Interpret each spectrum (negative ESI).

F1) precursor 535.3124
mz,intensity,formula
535.3123,100,precursor
59.0138,51,C2H3O2-
101.0244,10,C4H5O3-
71.0138,8,C3H3O2-
85.0295,6,C4H5O2-
73.0295,5,C3H5O2-
113.0244,4,C5H5O3-
475.2908,3,C24H43O9- (loss of C2H4O2)
457.2787,3,
83.0138,2,C4H3O2-
277.2182,2,C18H29O2-
Interpretation: The ion is C26H47O11-. Confidence 0.99. CE 27.5.

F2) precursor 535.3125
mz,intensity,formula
535.3124,100,precursor
59.0138,46,C2H3O2-
101.0245,11,C4H5O3-
71.0138,10,C3H3O2-
85.0294,6,C4H5O2-
475.2916,6,C24H43O9- (loss of C2H4O2)
73.0295,5,C3H5O2-
113.0245,5,C5H5O3-
83.0138,3,C4H3O2-
313.2393,2,C18H33O4-
373.2618,2,
Interpretation: The ion is C26H47O11-. Confidence 0.99. CE 27.5.

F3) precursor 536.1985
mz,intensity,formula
61.9883,100,
59.0138,30,C2H3O2-
Interpretation: Formula only (level 4): ion C22H34NO14-; adduct uncertain. CE 27.5.

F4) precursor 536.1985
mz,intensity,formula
61.9883,100,
59.0138,33,C2H3O2-
Interpretation: Precursor ion composition C22H34NO14-; no structure assigned. CE 27.5.

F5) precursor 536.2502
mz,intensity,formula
536.2501,100,precursor
180.0667,71,C9H10NO3-
163.0401,18,C9H7O3-
59.0138,17,C2H3O2-
74.0248,13,C2H4NO2-
119.0503,13,C8H7O-
71.0138,6,C3H3O2-
93.0347,5,C6H5O-
72.0091,5,C2H2NO2-
141.0168,5,
101.0244,4,C4H5O3-
330.2071,4,C20H28NO3-
Interpretation: Tentative composition C27H38NO10-. Confidence 0.58. CE 27.5.

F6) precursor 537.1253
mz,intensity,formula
167.0349,100,C8H7O4-
289.0717,85,C15H13O6-
123.0452,33,C7H7O2-
125.0244,28,C6H5O3-
333.2069,27,
191.0350,24,C10H7O4-
313.0714,18,C17H13O6-
59.0138,10,C2H3O2-
109.0294,9,C6H5O2-
83.0137,9,C4H3O2-
179.0347,7,C9H7O4-
493.1359,7,C23H25O12- (loss of CO2)
71.0139,5,C3H3O2-
81.0346,5,C5H5O-
135.0450,5,C8H7O2-
61.9881,4,
355.0828,4,C19H15O7-
Interpretation: C24H25O14-; most likely C24H26O14 as [M-H]-. No structure assigned. Class: Flavonoids. Confidence 1.00. CE 27.5.
Candidates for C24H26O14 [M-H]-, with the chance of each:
O=C(O)CC(=O)OCC1OC(Oc2cc(O)c(C(=O)CCc3ccc(O)c(O)c3)c(O)c2)C(O)C(O)C1O (in silico) (0.11)
not listed (0.89)

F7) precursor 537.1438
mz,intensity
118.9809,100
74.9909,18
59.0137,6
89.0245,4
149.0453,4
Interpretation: Unknown. CE 27.5.

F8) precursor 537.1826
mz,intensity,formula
537.1823,100,precursor
113.0245,40,C5H5O3-
69.0346,38,C4H5O-
95.0503,18,C6H7O-
85.0295,14,C4H5O2-
71.0138,14,C3H3O2-
59.0138,13,C2H3O2-
213.0769,12,C10H13O5-
169.0871,10,C9H13O3-
107.0503,7,C7H7O-
89.0244,7,C3H5O3-
151.0764,5,C9H11O2-
95.0139,5,C5H3O2-
99.0453,5,C5H7O2-
101.0244,4,C4H5O3-
87.0087,3,C3H3O3-
57.0344,3,C3H5O-
125.0607,3,C7H9O2-
Interpretation: The ion is C22H33O15-. Class: Prenol lipids. Confidence 0.99. CE 27.5.

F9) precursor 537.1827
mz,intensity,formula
537.1825,100,precursor
113.0245,46,C5H5O3-
69.0346,39,C4H5O-
71.0138,25,C3H3O2-
59.0138,24,C2H3O2-
85.0295,23,C4H5O2-
89.0244,18,C3H5O3-
95.0139,9,C5H3O2-
121.0660,8,C8H9O-
151.0767,8,C9H11O2-
101.0246,6,C4H5O3-
195.0661,6,C10H11O4-
161.0455,5,C6H9O5-
143.0349,4,C6H7O4-
95.0501,4,C6H7O-
99.0087,3,C4H3O3-
119.0349,3,C4H7O4-
179.0567,3,C6H11O6-
Interpretation: C22H33O15-; most likely C22H34O15 as [M-H]-. No structure assigned. Class: Prenol lipids. Confidence 0.98. CE 27.5.

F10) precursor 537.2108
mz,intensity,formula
537.2116,100,precursor
149.0456,71,C5H9O5-
89.0245,59,C3H5O3-
59.0138,40,C2H3O2-
71.0137,25,C3H3O2-
101.0244,25,C4H5O3-
191.0565,18,C7H11O6-
131.0353,13,C5H7O4-
118.9814,11,
221.0669,11,C8H13O7-
311.0989,9,C11H19O10-
99.0087,8,C4H3O3-
73.0294,6,C3H5O2-
438.7242,6,
213.7858,5,
326.8643,5,
Interpretation: The ion is C24H38ClO11-. Confidence 0.96. CE 27.5.

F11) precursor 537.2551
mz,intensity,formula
477.2347,100,C22H37O11- (loss of C2H4O2)
59.0138,98,C2H3O2-
163.0614,72,C6H11O5-
101.0245,63,C4H5O3-
71.0139,49,C3H3O2-
73.0295,34,C3H5O2-
89.0244,30,C3H5O3-
331.1756,29,
85.0295,22,C4H5O2-
103.0402,17,C4H7O3-
113.0243,16,C5H5O3-
83.0137,15,C4H3O2-
205.0719,15,C8H13O6-
119.0352,14,C4H7O4-
125.0242,11,C6H5O3-
143.0351,10,C6H7O4-
161.0455,9,C6H9O5-
87.0086,7,C3H3O3-
Interpretation: The ion is C24H41O13-. Confidence 1.00. CE 27.5.

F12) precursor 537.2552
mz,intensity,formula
59.0138,100,C2H3O2-
477.2339,72,C22H37O11- (loss of C2H4O2)
101.0245,62,C4H5O3-
163.0612,57,C6H11O5-
71.0138,50,C3H3O2-
73.0294,30,C3H5O2-
89.0244,28,C3H5O3-
85.0295,19,C4H5O2-
205.0717,18,C8H13O6-
103.0401,18,C4H7O3-
331.1762,17,C16H27O7-
119.0348,15,C4H7O4-
113.0244,13,C5H5O3-
83.0139,13,C4H3O2-
125.0242,12,C6H5O3-
143.0353,10,C6H7O4-
161.0460,10,C6H9O5-
87.0453,9,C4H7O2-
Interpretation: The ion is C24H41O13-. Confidence 1.00. CE 27.5.

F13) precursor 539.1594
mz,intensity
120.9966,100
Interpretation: No annotation. CE 27.5.

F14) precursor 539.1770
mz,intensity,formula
377.1240,100,C19H21O8-
347.1134,56,C18H19O7-
139.0037,31,
138.0322,25,C7H6O3-•
332.0899,19,C17H16O7-•
317.0664,11,C16H13O7-
123.0089,10,
153.0557,9,C8H9O3-
177.0194,7,C9H5O4-
166.0268,7,
153.0192,6,C7H5O4-
509.1643,6,
111.0089,4,C5H3O3-
Interpretation: C25H31O13-; most likely C25H32O13 as [M-H]-. No structure assigned. Confidence 1.00. CE 27.5.

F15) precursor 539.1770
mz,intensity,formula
377.1242,100,C19H21O8-
347.1138,46,C18H19O7-
139.0038,32,
138.0324,20,C7H6O3-•
137.0245,17,C7H5O3-
332.0905,17,C17H16O7-•
317.0667,16,C16H13O7-
139.0402,14,C7H7O3-
153.0553,10,C8H9O3-
163.0039,9,
123.0091,8,
153.0196,7,C7H5O4-
59.0138,6,C2H3O2-
164.0112,5,
166.0274,5,
124.0164,5,
Interpretation: C25H31O13-; most likely C25H32O13 as [M-H]-. No structure assigned. Confidence 0.98. CE 27.5.

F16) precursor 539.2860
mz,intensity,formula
59.0138,100,C2H3O2-
539.2860,78,precursor
101.0244,24,C4H5O3-
71.0138,23,C3H3O2-
479.2656,21,
85.0295,12,C4H5O2-
89.0246,12,C3H5O3-
73.0294,12,C3H5O2-
113.0244,11,C5H5O3-
453.2857,11,C25H41O7- (loss of C3H2O3)
497.2763,8,
119.0352,6,C4H7O4-
161.0456,6,C6H9O5-
83.0140,6,C4H3O2-
273.2223,5,
Interpretation: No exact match. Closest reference: a known compound, C=C1C(OC2OC(CO)C(O)C(O)C2O)CC2C(C)(C)C(O)CCC2(C)C1CCC(C)=CCOC(=O)CC(=O)O ([M-H]- 569.2967), shifted by -30.0106 (-CH2O). So [M-H]- of C28H44O10. The link is tentative. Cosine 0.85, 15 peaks. CE 27.5.

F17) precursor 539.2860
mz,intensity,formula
59.0138,100,C2H3O2-
73.0295,39,C3H5O2-
539.2857,35,precursor
101.0245,32,C4H5O3-
71.0138,25,C3H3O2-
89.0245,16,C3H5O3-
113.0245,11,C5H5O3-
83.0139,10,C4H3O2-
161.0459,9,C6H9O5-
119.0351,7,C4H7O4-
85.0295,6,C4H5O2-
179.0565,5,C6H11O6-
317.2129,5,C20H29O3-
479.2650,4,C26H39O8- (loss of C2H4O2)
Interpretation: C28H43O10-; most likely C28H44O10 as [M-H]-. No structure assigned. Confidence 0.96. CE 27.5.

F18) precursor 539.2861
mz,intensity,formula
539.2860,100,precursor
59.0138,72,C2H3O2-
71.0138,21,C3H3O2-
101.0244,18,C4H5O3-
73.0295,13,C3H5O2-
113.0245,10,C5H5O3-
89.0244,10,C3H5O3-
85.0296,9,C4H5O2-
479.2644,9,C26H39O8- (loss of C2H4O2)
497.2756,8,C26H41O9- (loss of C2H2O)
335.2224,5,C20H31O4-
453.2857,5,C25H41O7- (loss of C3H2O3)
83.0139,4,C4H3O2-
161.0454,4,C6H9O5-
Interpretation: The ion is C28H43O10-. Confidence 0.99. CE 27.5.

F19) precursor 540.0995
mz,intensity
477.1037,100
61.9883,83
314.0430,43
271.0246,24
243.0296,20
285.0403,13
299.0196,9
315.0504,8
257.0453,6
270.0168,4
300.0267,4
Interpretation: No confident match or formula. CE 27.5.

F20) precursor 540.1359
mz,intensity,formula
125.0245,100,C6H5O3-
61.9883,78,
315.0869,31,C17H15O6-
477.1384,22,
149.0243,12,C8H5O3-
167.0349,9,C8H7O4-
314.0433,8,
339.0871,8,C19H15O6-
83.0138,7,C4H3O2-
59.0138,5,C2H3O2-
477.0934,5,
189.0554,5,C11H9O3-
271.0253,5,
57.0345,4,C3H5O-
Interpretation: Precursor ion composition C23H26NO14-; no structure assigned. CE 27.5.

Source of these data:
Organism listed for the study: Sagittaria trifolia
Acquired on: Q Exactive
Dataset: Reference metabolome of Sagittaria trifolia, several tissues, redundant spectra removed
